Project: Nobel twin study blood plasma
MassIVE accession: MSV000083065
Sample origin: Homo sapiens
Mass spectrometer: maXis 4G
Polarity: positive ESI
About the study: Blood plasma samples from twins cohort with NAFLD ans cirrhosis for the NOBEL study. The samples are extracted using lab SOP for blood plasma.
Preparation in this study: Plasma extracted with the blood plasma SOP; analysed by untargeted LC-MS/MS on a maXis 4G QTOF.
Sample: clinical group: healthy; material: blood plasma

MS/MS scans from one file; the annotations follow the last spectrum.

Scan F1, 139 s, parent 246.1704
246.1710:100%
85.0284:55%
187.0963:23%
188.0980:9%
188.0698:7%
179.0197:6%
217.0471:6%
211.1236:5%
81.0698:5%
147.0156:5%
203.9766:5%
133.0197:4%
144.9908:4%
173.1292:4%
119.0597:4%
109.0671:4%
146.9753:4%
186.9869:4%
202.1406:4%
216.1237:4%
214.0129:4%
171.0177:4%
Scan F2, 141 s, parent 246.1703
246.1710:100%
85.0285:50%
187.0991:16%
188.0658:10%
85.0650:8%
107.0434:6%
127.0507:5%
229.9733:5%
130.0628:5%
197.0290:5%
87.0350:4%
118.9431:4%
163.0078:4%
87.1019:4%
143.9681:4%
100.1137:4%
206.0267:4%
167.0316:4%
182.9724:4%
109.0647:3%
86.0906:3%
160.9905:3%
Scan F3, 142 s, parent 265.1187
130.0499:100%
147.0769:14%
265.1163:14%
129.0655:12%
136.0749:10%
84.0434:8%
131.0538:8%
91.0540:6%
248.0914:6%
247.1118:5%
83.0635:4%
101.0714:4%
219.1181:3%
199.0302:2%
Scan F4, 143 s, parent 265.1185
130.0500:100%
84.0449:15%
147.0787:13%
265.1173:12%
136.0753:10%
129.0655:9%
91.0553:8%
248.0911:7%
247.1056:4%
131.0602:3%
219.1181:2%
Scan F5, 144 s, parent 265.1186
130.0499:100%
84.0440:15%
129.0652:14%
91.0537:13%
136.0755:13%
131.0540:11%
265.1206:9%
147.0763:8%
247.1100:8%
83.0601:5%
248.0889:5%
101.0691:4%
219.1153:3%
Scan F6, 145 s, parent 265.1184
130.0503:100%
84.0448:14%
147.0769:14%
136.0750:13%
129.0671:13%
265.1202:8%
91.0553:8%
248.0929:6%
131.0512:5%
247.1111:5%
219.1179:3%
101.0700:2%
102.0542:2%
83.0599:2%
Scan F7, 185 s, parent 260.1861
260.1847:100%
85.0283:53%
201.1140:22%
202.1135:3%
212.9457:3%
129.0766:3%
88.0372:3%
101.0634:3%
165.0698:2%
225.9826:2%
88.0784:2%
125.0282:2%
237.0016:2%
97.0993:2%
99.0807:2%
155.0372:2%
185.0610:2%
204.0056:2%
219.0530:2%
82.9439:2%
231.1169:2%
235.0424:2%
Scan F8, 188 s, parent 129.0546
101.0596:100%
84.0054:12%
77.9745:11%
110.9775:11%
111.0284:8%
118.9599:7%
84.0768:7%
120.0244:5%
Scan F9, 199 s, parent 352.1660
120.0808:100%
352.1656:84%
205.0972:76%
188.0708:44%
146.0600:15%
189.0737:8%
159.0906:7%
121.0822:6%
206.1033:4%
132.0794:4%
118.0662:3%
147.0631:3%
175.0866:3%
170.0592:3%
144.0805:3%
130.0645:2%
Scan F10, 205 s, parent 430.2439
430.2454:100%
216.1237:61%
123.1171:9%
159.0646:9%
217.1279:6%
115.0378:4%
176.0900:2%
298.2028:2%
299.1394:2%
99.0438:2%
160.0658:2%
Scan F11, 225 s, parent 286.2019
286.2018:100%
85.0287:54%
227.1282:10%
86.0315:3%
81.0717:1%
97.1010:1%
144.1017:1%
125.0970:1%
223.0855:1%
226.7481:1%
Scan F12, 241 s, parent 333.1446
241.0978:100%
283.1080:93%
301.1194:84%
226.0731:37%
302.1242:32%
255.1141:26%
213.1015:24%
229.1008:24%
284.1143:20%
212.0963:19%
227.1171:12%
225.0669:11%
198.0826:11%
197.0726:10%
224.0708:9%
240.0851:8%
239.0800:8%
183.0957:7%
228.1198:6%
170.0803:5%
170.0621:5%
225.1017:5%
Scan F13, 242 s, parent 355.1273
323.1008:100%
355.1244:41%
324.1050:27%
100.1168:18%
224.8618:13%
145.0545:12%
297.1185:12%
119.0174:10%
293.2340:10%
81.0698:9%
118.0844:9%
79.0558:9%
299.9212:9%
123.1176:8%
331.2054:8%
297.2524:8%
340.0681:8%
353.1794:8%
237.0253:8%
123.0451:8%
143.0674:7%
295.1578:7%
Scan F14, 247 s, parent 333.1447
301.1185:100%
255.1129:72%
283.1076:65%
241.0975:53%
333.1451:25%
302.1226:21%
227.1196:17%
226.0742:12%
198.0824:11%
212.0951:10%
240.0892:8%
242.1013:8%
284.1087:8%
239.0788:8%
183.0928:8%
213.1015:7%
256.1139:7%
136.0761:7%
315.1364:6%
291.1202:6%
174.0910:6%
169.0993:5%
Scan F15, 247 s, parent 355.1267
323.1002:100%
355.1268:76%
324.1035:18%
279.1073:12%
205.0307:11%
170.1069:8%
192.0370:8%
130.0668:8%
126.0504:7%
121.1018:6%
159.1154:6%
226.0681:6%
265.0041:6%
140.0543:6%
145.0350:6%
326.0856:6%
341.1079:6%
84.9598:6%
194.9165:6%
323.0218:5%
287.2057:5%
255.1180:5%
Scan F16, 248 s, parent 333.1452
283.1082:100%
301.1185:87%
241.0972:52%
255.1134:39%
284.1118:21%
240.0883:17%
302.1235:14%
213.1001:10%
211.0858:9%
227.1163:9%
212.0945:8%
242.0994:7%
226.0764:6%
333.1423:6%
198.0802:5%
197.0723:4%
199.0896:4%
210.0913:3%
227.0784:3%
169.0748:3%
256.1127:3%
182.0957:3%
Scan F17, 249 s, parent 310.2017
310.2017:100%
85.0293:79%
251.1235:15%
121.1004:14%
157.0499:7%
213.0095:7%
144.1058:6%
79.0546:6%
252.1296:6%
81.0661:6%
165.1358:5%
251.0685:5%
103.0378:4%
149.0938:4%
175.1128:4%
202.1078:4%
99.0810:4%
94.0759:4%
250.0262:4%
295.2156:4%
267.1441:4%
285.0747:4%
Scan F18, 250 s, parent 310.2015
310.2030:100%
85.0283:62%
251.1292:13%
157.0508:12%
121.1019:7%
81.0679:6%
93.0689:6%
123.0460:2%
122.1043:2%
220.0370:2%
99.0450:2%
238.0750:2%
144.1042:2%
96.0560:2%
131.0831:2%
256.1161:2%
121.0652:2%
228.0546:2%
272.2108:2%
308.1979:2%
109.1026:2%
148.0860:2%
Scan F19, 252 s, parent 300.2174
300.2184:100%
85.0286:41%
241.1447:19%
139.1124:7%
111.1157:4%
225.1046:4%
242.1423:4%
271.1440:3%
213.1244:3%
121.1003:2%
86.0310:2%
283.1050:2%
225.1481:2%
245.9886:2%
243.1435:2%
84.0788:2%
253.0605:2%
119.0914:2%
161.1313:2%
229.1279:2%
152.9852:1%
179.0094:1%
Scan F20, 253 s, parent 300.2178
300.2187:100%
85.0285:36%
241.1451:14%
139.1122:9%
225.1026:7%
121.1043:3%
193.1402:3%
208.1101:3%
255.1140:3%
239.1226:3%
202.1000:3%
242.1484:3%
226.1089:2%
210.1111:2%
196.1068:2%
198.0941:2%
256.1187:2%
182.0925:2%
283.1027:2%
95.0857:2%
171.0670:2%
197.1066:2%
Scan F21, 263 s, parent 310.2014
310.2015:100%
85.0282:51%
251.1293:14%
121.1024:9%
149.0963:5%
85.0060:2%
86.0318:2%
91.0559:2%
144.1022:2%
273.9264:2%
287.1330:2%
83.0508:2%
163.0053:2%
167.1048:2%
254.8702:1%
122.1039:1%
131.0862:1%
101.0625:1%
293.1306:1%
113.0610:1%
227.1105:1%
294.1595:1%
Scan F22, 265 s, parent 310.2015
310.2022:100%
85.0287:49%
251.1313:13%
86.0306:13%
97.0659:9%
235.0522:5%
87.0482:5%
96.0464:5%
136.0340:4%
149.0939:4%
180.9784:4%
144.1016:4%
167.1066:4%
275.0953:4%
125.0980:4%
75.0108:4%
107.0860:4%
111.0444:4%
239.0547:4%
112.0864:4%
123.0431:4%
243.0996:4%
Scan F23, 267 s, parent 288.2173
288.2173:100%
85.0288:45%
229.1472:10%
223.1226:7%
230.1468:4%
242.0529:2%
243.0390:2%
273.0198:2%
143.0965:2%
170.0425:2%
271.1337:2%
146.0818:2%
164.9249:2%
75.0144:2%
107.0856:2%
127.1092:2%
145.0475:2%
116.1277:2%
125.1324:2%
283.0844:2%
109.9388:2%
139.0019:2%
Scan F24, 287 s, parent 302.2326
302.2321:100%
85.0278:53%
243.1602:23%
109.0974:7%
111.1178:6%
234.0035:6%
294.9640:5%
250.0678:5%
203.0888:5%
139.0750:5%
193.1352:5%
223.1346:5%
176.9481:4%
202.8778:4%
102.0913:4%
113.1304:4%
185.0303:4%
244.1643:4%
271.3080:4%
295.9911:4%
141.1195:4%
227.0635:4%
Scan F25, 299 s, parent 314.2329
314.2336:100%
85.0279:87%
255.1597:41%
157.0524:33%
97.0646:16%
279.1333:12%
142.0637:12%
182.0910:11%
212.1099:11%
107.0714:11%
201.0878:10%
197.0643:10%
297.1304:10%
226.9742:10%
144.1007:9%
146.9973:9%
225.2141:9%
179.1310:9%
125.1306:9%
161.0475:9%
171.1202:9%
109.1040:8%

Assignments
F1 (246.1704): Ion formula C12H24NO4+; adduct and structure open.
Peak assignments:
  246.1710 precursor
  216.1237 C10H18NO4+ loss of C2H6
  187.0963 C9H15O4+ loss of C3H9N
  85.0284 C4H5O2+ loss of C8H19NO2
  81.0698 C6H9+ loss of C6H15NO4
F2 (246.1703): Ion formula C12H24NO4+; adduct and structure open.
Peak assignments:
  246.1710 precursor
  109.0647 C7H9O+ loss of C5H15NO3
  85.0650 C5H9O+ loss of C7H15NO3
  85.0285 C4H5O2+ loss of C8H19NO2
F3 (265.1187): [M+H]+ of Phenylacetylglutamine (C13H16N2O4); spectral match. NC(=O)CCC(NC(=O)Cc1ccccc1)C(=O)O. (Carboxylic acids and derivatives).
Peak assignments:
  265.1163 precursor
  248.0914 C13H14NO4+ loss of NH3
  147.0769 C5H11N2O3+ from *NC(CCC(N)=O)C(=O)O
  136.0749 C8H10NO+ from *NC(=O)Cc1ccccc1
  130.0499 C5H8NO3+ from *C(CCC(N)=O)C(=O)O
  129.0655 C5H9N2O2+ loss of C8H8O2
  101.0714 C4H9N2O+ loss of C9H8O3
  91.0540 C7H7+ benzyl/tropylium
F4 (265.1185): [M+H]+ of Phenylacetylglutamine (C13H16N2O4); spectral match. NC(=O)CCC(NC(=O)Cc1ccccc1)C(=O)O. Belongs to Organic acids and derivatives / Carboxylic acids and derivatives.
Peak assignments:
  265.1173 precursor
  248.0911 C13H14NO4+ loss of NH3
  136.0753 C8H10NO+ from *NC(=O)Cc1ccccc1
  130.0500 C5H8NO3+ from *C(CCC(N)=O)C(=O)O
  129.0655 C5H9N2O2+ loss of C8H8O2
  84.0449 C4H6NO+ loss of C9H11NO3
F5 (265.1186): Putatively Phenylacetylglutamine (C13H16N2O4, [M+H]+): NC(=O)CCC(NC(=O)Cc1ccccc1)C(=O)O.
Peak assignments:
  265.1206 precursor
  147.0763 C5H11N2O3+ from *NC(CCC(N)=O)C(=O)O
  136.0755 C8H10NO+ from *NC(=O)Cc1ccccc1
  130.0499 C5H8NO3+ from *C(CCC(N)=O)C(=O)O
  129.0652 C5H9N2O2+ loss of C8H8O2
  91.0537 C7H7+ benzyl/tropylium
  84.0440 C4H6NO+ loss of C9H11NO3
  83.0601 C4H7N2+ loss of C9H10O4
F6 (265.1184): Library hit: Phenylacetylglutamine; C13H16N2O4; [M+H]+; NC(=O)CCC(NC(=O)Cc1ccccc1)C(=O)O.
Peak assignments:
  265.1202 precursor
  248.0929 C13H14NO4+ loss of NH3
  147.0769 C5H11N2O3+ from *NC(CCC(N)=O)C(=O)O
  136.0750 C8H10NO+ from *NC(=O)Cc1ccccc1
  130.0503 C5H8NO3+ from *C(CCC(N)=O)C(=O)O
  102.0542 C4H8NO2+ loss of C9H9NO2
  101.0700 C4H9N2O+ loss of C9H8O3
  84.0448 C4H6NO+ loss of C9H11NO3
  83.0599 C4H7N2+ loss of C9H10O4
F7 (260.1861): Ion formula C13H26NO4+; adduct and structure open.
Peak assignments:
  260.1847 precursor
  85.0283 C4H5O2+ loss of C9H21NO2
F8 (129.0546): C6H9O3+; most likely C6H8O3 as [M+H]+. No structure assigned.
Structure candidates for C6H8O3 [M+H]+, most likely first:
  0.25 Furaneol, CC1=C(O)C(=O)C(C)O1
  0.05 2,5-dioxabicyclo[4.1.0]heptane-7-carbaldehyde, O=CC1C2OCCOC12
  0.70 other
Peak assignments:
  101.0596 C5H9O2+ loss of CO
F9 (352.1660): C20H21N3O3, seen as [M+H]+. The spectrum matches H-phe-trp-oh, c1(CC(NC(=O)C(N)Cc2ccccc2)C(=O)O)c[nH]c2ccccc12 (MSI level 2).
Peak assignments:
  352.1656 precursor
  205.0972 C11H13N2O2+ from *NC(Cc1c[nH]c2ccccc12)C(=O)O
  188.0708 C11H10NO2+ from *C(Cc1c[nH]c2ccccc12)C(=O)O
  175.0866 C10H11N2O+ loss of C10H11NO2
  146.0600 C9H8NO+
  130.0645 C9H8N+ indolylmethyl (quinolinium)
  120.0808 C8H10N+ phenylalanine immonium
F10 (430.2439): C21H36NO8+; most likely C21H35NO8 as [M+H]+. No structure assigned. Likely class: Carboxylic acids and derivatives.
Structure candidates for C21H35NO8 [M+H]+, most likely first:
  0.54 COC(=O)CCC(=O)OCCN1C(C)(C)CC(OC(=O)CCC(=O)OC)CC1(C)C
  0.46 other
Peak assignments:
  430.2454 precursor
  216.1237 C10H18NO4+
  159.0646 C7H11O4+
  123.1171 C9H15+
F11 (286.2019): Lipid: CAR 8:1 (C15H27NO4, [M+H]+).
Peak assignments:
  286.2018 precursor
  227.1282 C12H19O4+ loss of C3H9N
  85.0287 C4H5O2+
F12 (333.1446): C17H21N2O5+; most likely C17H20N2O5 as [M+H]+. No structure assigned.
Peak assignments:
  301.1194 C16H17N2O4+ loss of CH4O
  283.1080 C16H15N2O3+ loss of CH6O2
  241.0978 C14H13N2O2+ loss of C3H8O3
  227.1171 C14H15N2O+ loss of C3H6O4
  226.0731 C13H10N2O2+•
  225.1017 C14H13N2O+ loss of C3H8O4
  224.0708 C14H10NO2+ loss of C3H11NO3
  213.1015 C13H13N2O+ loss of C4H8O4
  170.0803 C8H12NO3+ loss of C9H9NO2
F13 (355.1273): C17H20N2NaO5+; most likely C17H20N2O5 as [M+Na]+. No structure assigned. This ion alone may not settle the call.
Peak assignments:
  355.1244 precursor
  323.1008 C16H16N2NaO4+ loss of CH4O
  143.0674 C5H12NaO3+
  123.1176 C9H15+
  81.0698 C6H9+
F14 (333.1447): C17H21N2O5+; most likely C17H20N2O5 as [M+H]+. No structure assigned.
Peak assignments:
  333.1451 precursor
  301.1185 C16H17N2O4+ loss of CH4O
  283.1076 C16H15N2O3+ loss of CH6O2
  255.1129 C15H15N2O2+ loss of C2H6O3
  241.0975 C14H13N2O2+ loss of C3H8O3
  226.0742 C13H10N2O2+•
  213.1015 C13H13N2O+ loss of C4H8O4
  174.0910 C11H12NO+ loss of C6H9NO4
  136.0761 C8H10NO+ loss of C9H11NO4
F15 (355.1267): C17H20N2NaO5+; most likely C17H20N2O5 as [M+Na]+. No structure assigned. This ion alone may not settle the call.
Peak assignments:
  355.1268 precursor
  323.1002 C16H16N2NaO4+ loss of CH4O
  226.0681 C8H13NNaO5+ loss of C9H7N
  121.1018 C9H13+
F16 (333.1452): C17H21N2O5+; most likely C17H20N2O5 as [M+H]+. No structure assigned.
Peak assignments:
  333.1423 precursor
  301.1185 C16H17N2O4+ loss of CH4O
  283.1082 C16H15N2O3+ loss of CH6O2
  255.1134 C15H15N2O2+ loss of C2H6O3
  241.0972 C14H13N2O2+ loss of C3H8O3
  240.0883 C14H12N2O2+•
  211.0858 C13H11N2O+ loss of C4H10O4
F17 (310.2017): Ion formula C17H28NO4+; adduct and structure open. Likely class: Fatty Acyls.
Peak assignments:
  310.2017 precursor
  202.1078 C9H16NO4+ loss of C8H12
  157.0499 C7H9O4+ loss of C10H19N
  121.1004 C9H13+ loss of C8H15NO4
  99.0810 C6H11O+
  85.0293 C4H5O2+
  79.0546 C6H7+
F18 (310.2015): Ion formula C17H28NO4+; adduct and structure open. Likely class: Fatty Acyls.
Peak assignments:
  310.2030 precursor
  121.1019 C9H13+ loss of C8H15NO4
  93.0689 C7H9+
  85.0283 C4H5O2+
F19 (300.2174): Ion formula C16H30NO4+; adduct and structure open.
Peak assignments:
  300.2184 precursor
  225.1481 C13H21O3+ loss of C3H9NO
  139.1124 C9H15O+ loss of C7H15NO3
  121.1003 C9H13+ loss of C7H17NO4
  85.0286 C4H5O2+
F20 (300.2178): Ion formula C16H30NO4+; adduct and structure open. Likely class: Fatty Acyls.
Peak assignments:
  300.2187 precursor
  139.1122 C9H15O+ loss of C7H15NO3
  95.0857 C7H11+
  85.0285 C4H5O2+
F21 (310.2014): CAR 10:3, C17H27NO4, [M+H]+; acylcarnitine by its class-specific fragments.
Peak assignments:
  310.2015 precursor
  149.0963 C10H13O+ loss of C7H15NO3
  85.0282 C4H5O2+
F22 (310.2015): Ion formula C17H28NO4+; adduct and structure open.
Peak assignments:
  310.2022 precursor
  167.1066 C10H15O2+ loss of C7H13NO2
  144.1016 C7H14NO2+ loss of C10H14O2
  123.0431 C7H7O2+ loss of C10H21NO2
  111.0444 C6H7O2+ loss of C11H21NO2
  107.0860 C8H11+
  85.0287 C4H5O2+
F23 (288.2173): Ion formula C15H30NO4+; adduct and structure open. Likely class: Fatty Acyls.
Peak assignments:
  288.2173 precursor
  146.0818 C6H12NO3+ loss of C9H18O
  125.1324 C9H17+ loss of C6H13NO4
  107.0856 C8H11+ loss of C7H19NO4
  85.0288 C4H5O2+
F24 (302.2326): Ion formula C16H32NO4+; adduct and structure open. Likely class: Fatty Acyls.
Peak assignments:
  302.2321 precursor
  243.1602 C13H23O4+ loss of C3H9N
  139.0750 C8H11O2+ loss of C8H21NO2
  111.1178 C8H15+ loss of C8H17NO4
  102.0913 C5H12NO+
  85.0278 C4H5O2+
F25 (314.2329): Level 3: CAR 10:1 | C17H31NO4 | [M+H]+.
Peak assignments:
  314.2336 precursor
  255.1597 C14H23O4+ loss of C3H9N
  179.1310 C11H17NO+•
  97.0646 C6H9O+
  85.0279 C4H5O2+
